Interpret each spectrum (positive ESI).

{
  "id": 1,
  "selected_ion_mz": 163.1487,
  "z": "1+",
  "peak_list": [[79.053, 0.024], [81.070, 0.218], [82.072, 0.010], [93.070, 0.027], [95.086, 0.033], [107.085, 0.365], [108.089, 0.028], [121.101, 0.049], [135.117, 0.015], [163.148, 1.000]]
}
Fragments: 107.085 C8H11+, 81.070 C6H9+. The ion is C12H19+. RT = 479 s

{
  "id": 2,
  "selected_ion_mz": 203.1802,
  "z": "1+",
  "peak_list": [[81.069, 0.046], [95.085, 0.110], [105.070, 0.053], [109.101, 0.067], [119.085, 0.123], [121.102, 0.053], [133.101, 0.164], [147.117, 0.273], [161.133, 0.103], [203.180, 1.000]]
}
Assigned ions: 147.117 C11H15+, 133.101 C10H13+, 119.085 C9H11+. The ion is C15H23+. RT = 479 s

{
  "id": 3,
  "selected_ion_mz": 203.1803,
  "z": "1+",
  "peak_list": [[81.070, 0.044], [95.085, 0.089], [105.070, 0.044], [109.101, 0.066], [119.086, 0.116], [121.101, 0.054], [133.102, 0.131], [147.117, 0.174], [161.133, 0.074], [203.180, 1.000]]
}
The ion is C15H23+. RT = 481 s

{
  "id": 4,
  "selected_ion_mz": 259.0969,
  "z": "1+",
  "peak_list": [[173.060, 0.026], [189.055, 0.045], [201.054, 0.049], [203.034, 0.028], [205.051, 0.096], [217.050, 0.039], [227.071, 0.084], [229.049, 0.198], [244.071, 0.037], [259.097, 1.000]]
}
The ion is C15H15O4+. RT = 484 s

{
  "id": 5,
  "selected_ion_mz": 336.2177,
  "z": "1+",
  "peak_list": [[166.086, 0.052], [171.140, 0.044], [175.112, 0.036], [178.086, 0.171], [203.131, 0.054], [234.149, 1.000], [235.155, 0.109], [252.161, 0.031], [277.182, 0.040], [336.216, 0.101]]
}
Assigned ions: 234.149 C14H20NO2+, 178.086 C10H12NO2+. C19H30NO4+; most likely C19H29NO4 as [M+H]+. No structure assigned. RT = 494 s

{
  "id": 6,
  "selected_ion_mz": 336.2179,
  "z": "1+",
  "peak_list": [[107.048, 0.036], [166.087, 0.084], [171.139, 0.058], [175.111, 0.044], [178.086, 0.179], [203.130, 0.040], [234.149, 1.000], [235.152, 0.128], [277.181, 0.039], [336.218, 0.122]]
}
Peaks explained: 234.149 C14H20NO2+, 178.086 C10H12NO2+, 171.139 C10H19O2+, 166.087 C9H12NO2+. C19H30NO4+; most likely C19H29NO4 as [M+H]+. No structure assigned. Likely class: Phenol ethers. RT = 496 s

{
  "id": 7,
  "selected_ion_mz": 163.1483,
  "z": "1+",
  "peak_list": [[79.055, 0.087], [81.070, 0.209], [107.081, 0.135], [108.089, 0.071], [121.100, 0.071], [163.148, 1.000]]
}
The ion is C12H19+. RT = 498 s

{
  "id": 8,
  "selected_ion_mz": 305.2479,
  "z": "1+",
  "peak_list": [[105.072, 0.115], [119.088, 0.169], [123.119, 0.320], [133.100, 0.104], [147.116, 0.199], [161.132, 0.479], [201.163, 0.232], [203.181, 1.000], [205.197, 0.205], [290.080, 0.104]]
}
The ion is C20H33O2+. RT = 508 s

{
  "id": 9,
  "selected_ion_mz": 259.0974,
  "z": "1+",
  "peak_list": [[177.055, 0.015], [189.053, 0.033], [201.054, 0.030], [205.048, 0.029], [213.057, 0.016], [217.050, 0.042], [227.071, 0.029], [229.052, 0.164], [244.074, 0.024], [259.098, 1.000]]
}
The ion is C15H15O4+. RT = 516 s

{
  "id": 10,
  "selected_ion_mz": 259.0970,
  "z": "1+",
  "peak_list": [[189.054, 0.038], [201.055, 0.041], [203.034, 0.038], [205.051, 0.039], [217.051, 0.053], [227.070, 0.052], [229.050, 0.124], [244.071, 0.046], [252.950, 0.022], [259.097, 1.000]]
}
The ion is C15H15O4+. RT = 518 s

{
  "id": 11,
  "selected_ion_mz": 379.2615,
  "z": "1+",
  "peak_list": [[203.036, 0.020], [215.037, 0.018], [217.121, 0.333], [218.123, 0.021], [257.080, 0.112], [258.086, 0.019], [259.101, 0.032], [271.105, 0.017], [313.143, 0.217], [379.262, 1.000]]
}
The ion is C24H36NaO2+. Another ion of the same compound would help confirm this. RT = 522 s

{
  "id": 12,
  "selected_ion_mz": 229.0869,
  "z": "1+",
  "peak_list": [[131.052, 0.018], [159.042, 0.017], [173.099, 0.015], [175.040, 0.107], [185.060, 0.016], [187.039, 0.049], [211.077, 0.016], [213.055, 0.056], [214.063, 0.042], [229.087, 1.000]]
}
The ion is C14H13O3+. RT = 523 s

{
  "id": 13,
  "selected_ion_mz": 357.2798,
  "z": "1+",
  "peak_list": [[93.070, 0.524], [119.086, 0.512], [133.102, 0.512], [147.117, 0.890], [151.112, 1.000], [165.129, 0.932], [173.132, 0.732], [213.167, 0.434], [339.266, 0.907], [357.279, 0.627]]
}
The ion is C24H37O2+. RT = 524 s

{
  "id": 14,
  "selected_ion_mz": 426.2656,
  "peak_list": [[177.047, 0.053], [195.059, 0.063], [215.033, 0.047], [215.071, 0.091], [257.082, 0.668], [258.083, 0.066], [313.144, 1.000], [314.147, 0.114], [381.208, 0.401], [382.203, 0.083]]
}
Unknown. RT = 567 s

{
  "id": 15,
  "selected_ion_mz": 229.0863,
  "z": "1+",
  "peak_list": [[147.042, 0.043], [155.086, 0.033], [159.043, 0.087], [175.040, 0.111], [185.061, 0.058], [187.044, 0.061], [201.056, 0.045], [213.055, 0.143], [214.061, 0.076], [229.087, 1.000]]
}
C14H13O3+; most likely C14H12O3 as [M+H]+. No structure assigned. RT = 590 s.
Candidates for C14H12O3 [M+H]+, with the chance of each: Seselin, CC1(C)C=Cc2c(ccc3ccc(=O)oc23)O1 18% | Xanthyletin, CC1(C)C=Cc2cc3ccc(=O)oc3cc2O1 11% | not listed 71%

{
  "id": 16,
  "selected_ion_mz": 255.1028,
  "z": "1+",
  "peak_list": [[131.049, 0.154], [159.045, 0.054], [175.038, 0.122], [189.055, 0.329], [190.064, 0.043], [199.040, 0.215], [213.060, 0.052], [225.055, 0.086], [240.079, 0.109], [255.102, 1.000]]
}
Fragment formulas: 199.040 C12H7O3+, 189.055 C11H9O3+. The ion is C16H15O3+. Likely class: Coumarins and derivatives. RT = 597 s

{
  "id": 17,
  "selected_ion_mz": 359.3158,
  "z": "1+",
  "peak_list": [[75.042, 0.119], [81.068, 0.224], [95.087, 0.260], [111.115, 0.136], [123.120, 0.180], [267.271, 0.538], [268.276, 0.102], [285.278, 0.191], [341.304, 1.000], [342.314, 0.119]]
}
The ion is C21H43O4+. Likely class: Glycerolipids. RT = 614 s

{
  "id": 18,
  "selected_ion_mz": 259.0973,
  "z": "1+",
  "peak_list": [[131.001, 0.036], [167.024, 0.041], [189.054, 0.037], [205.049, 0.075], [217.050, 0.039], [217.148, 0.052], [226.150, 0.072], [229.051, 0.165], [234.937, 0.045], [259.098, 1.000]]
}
Fragments: 229.051 C13H9O4+, 217.050 C12H9O4+, 205.049 C11H9O4+, 189.054 C11H9O3+. The ion is C15H15O4+. RT = 615 s.
Candidates for C15H14O4 [M+H]+, with the chance of each: 5-Methoxyseselin, COc1cc2c(c3oc(=O)ccc13)C=CC(C)(C)O2 10% | 5-hydroxy-2,2,8-trimethylpyrano[2,3-f]chromen-10-one, Cc1cc(=O)c2c3c(c(O)cc2o1)C=CC(C)(C)O3 9% | Alloptaeroxylin, Cc1cc(=O)c2c(O)cc3c(c2o1)C=CC(C)(C)O3 5% | not listed 76%

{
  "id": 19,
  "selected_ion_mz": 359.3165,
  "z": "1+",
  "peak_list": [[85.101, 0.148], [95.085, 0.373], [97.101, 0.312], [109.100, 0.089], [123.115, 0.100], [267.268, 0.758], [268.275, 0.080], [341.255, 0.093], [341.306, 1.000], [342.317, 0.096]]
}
The ion is C21H43O4+. Likely class: Glycerolipids. RT = 622 s

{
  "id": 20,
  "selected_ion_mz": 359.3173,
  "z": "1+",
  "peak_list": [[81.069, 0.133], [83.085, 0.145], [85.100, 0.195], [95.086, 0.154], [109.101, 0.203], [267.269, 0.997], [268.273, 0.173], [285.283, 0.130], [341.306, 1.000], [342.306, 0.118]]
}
C21H42O4, [M+H]+: MG 18:0 or an isomer (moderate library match). RT = 624 s

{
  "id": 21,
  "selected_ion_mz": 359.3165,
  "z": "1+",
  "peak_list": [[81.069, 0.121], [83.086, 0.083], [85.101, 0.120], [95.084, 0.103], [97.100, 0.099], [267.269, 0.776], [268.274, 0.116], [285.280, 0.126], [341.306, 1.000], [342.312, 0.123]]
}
The ion is C21H43O4+. Likely class: Glycerolipids. RT = 625 s

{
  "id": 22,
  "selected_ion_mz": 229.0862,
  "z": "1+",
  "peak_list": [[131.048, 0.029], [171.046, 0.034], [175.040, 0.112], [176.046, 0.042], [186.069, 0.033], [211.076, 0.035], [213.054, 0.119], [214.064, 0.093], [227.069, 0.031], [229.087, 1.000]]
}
Peaks explained: 213.054 C13H9O3+, 175.040 C10H7O3+. The ion is C14H13O3+. RT = 646 s

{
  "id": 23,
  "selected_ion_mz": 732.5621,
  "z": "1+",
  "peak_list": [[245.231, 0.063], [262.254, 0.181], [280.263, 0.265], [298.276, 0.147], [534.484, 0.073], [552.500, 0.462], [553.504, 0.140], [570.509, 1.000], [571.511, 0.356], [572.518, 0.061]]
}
Main product ions: 570.509 C34H68NO5+, 552.500 C34H66NO4+. C40H78NO10+; most likely C40H77NO10 as [M+H]+. No structure assigned. Likely class: Sphingolipids. RT = 672 s

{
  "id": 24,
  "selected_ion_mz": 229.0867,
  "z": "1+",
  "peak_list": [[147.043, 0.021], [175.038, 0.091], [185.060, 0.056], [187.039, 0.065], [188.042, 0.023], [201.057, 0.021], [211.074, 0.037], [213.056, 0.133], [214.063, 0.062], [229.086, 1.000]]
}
The ion is C14H13O3+. RT = 678 s

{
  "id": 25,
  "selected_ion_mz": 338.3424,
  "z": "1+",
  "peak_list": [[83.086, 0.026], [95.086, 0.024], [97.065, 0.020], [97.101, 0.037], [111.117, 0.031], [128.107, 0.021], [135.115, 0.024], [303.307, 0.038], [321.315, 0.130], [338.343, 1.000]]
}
Fragment formulas: 321.315 C22H41O+, 303.307 C22H39+, 111.117 C8H15+, 97.101 C7H13+. FA 22:1 amide, C22H43NO, [M+H]+ (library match). Class: fatty acid amide. RT = 681 s

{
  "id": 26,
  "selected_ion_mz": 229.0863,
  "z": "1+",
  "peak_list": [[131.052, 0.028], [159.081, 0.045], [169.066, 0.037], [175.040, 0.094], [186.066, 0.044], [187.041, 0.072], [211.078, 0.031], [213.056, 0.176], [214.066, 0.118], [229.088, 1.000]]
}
Assigned ions: 213.056 C13H9O3+, 175.040 C10H7O3+. The ion is C14H13O3+. RT = 681 s.
Candidates for C14H12O3 [M+H]+, with the chance of each: Seselin, CC1(C)C=Cc2c(ccc3ccc(=O)oc23)O1 32% | 2-prop-1-en-2-yl-2,3-dihydrofuro[2,3-g]chromen-6-one, C=C(C)C1Cc2cc3oc(=O)ccc3cc2O1 10% | 2,2-dimethylpyrano[3,2-h]chromen-9-one, CC1(C)C=Cc2ccc3ccc(=O)oc3c2O1 7% | not listed 51%

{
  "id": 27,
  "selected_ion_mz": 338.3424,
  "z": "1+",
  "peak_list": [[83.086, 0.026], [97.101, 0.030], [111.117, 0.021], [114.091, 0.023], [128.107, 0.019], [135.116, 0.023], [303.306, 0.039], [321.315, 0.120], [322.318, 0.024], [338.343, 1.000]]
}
Lipid FA 22:1 amide (C22H43NO, [M+H]+), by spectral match. RT = 682 s

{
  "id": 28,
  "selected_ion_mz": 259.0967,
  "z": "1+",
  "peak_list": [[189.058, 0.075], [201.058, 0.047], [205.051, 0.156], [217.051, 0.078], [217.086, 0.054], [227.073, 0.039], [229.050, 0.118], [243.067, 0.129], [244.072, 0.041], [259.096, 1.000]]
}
The ion is C15H15O4+. RT = 682 s

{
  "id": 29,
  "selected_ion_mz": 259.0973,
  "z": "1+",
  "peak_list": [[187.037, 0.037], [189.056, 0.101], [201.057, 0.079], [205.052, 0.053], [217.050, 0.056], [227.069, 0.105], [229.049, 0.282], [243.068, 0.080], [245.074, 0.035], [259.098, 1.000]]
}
Assigned ions: 243.068 C14H11O4+, 229.049 C13H9O4+, 227.069 C14H11O3+, 217.050 C12H9O4+, 201.057 C12H9O3+, 189.056 C11H9O3+. The ion is C15H15O4+. RT = 683 s

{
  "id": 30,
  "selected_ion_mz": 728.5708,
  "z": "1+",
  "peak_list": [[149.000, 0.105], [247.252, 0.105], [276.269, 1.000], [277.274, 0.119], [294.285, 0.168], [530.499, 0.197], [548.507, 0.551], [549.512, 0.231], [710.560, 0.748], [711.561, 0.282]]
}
Fragment formulas: 710.560 C41H76NO8+, 276.269 C19H34N+. [M+H]+ of HexCer 35:2;O3, C41H77NO9. RT = 719 s

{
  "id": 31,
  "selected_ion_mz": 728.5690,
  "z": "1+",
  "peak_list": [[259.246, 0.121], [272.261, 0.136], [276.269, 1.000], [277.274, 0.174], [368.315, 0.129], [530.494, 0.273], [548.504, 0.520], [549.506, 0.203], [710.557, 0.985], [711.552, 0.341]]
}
[M+H]+ of HexCer 35:2;O3, C41H77NO9. RT = 720 s

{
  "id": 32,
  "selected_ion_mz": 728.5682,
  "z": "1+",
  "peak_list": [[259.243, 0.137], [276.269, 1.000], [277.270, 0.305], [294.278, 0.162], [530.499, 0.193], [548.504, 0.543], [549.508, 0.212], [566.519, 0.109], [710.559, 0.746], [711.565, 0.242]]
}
[M+H]+ of HexCer 35:2;O3, C41H77NO9. RT = 721 s

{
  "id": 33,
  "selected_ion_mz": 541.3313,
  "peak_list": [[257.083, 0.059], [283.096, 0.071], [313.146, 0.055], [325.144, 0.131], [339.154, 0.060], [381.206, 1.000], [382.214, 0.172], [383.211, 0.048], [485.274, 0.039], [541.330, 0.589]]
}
No confident match or formula. RT = 741 s

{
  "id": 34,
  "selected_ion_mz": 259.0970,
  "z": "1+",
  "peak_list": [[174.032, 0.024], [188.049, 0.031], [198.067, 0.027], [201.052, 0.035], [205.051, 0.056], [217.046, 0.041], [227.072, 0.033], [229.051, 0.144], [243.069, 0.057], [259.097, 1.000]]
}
The ion is C15H15O4+. RT = 749 s

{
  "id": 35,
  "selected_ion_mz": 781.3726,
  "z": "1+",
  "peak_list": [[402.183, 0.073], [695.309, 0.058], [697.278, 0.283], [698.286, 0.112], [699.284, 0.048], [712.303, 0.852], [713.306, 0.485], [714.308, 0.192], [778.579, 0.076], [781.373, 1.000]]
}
C48H54NaO8+; most likely C48H54O8 as [M+Na]+. No structure assigned. RT = 764 s.
Candidates for C48H54O8 [M+Na]+, with the chance of each: Marshdimerin, C=CC(C)(C)Oc1c2c(c(Oc3c4c(c(C(C)(C)C=C)c5oc(=O)c(C(C)(C)C=C)cc35)OC(C)(C)C=C4)c3oc(=O)c(C(C)(C)C=C)cc13)OC(C)(C)C=C2 23% | C=CC(C)(C)c1cc2c3c4c(c(C(C)(C)C=C)c2oc1=O)OC(C)(C)C1Oc2c5c(c(C(C)(C)C=C)c6oc(=O)c(C(C)(C)C=C)cc26)OC(C)(C)C(O3)C5C41 3% | not listed 74%

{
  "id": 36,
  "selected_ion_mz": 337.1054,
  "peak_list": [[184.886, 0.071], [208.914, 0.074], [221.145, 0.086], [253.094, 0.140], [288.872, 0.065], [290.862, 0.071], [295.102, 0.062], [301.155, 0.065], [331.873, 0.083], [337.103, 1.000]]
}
No annotation. RT = 787 s

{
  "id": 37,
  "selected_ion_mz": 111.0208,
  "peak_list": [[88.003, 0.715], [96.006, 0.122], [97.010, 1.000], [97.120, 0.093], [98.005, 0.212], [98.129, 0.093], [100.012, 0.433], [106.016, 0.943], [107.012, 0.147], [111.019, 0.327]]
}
No annotation. RT = 796 s

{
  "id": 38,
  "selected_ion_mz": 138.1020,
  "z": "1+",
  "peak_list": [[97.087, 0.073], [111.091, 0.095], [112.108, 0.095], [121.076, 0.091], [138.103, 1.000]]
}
C7H12N3+; most likely C7H11N3 as [M+H]+. No structure assigned. RT = 797 s.
Candidates for C7H11N3 [M+H]+, with the chance of each: 2,4,6-triaminotoluene, Cc1c(N)cc(N)cc1N 28% | 1-methanimidoyl-2-methyl-2,3-dihydropyridin-6-imine, CC1CC=CC(=N)N1C=N 3% | not listed 69%

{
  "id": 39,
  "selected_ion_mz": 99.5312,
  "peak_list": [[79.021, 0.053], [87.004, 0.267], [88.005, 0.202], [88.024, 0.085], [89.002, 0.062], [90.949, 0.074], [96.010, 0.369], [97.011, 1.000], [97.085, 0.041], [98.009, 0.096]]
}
No confident match or formula. RT = 882 s

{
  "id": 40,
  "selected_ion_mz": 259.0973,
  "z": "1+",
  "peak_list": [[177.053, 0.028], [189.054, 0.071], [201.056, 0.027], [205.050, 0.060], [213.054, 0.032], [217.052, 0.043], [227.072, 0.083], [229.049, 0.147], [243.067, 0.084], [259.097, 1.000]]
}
C15H15O4+; most likely C15H14O4 as [M+H]+. No structure assigned. RT = 892 s.
Candidates for C15H14O4 [M+H]+, with the chance of each: Xanthoxyletin, COc1c2c(cc3oc(=O)ccc13)OC(C)(C)C=C2 24% | 5-Methoxyseselin, COc1cc2c(c3oc(=O)ccc13)C=CC(C)(C)O2 7% | not listed 69%

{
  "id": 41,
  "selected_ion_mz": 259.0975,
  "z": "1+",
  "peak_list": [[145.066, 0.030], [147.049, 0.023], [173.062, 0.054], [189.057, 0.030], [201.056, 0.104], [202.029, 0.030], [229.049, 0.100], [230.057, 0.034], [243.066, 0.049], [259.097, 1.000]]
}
Assigned ions: 243.066 C14H11O4+, 229.049 C13H9O4+, 201.056 C12H9O3+, 173.062 C11H9O2+. C15H15O4+; most likely C15H14O4 as [M+H]+. No structure assigned. Likely class: Coumarins and derivatives. RT = 898 s.
Candidates for C15H14O4 [M+H]+, with the chance of each: 5-Methoxyseselin, COc1cc2c(c3oc(=O)ccc13)C=CC(C)(C)O2 39% | Xanthoxyletin, COc1c2c(cc3oc(=O)ccc13)OC(C)(C)C=C2 12% | Alloxanthoxyletin, COc1cc2oc(=O)ccc2c2c1C=CC(C)(C)O2 8% | 4-methoxy-8,8-dimethylpyrano[2,3-f]chromen-2-one, COc1cc(=O)oc2c3c(ccc12)OC(C)(C)C=C3 4% | not listed 37%

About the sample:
Organism: Citrus sinensis
MS platform: maXis 4G
Preparation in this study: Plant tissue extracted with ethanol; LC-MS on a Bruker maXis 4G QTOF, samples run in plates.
Genotype: rootstock: Sour Orange
Strain: Parson Brown
Hlb disease rating: 4.5
Health: Sick
Material: Roots
Project: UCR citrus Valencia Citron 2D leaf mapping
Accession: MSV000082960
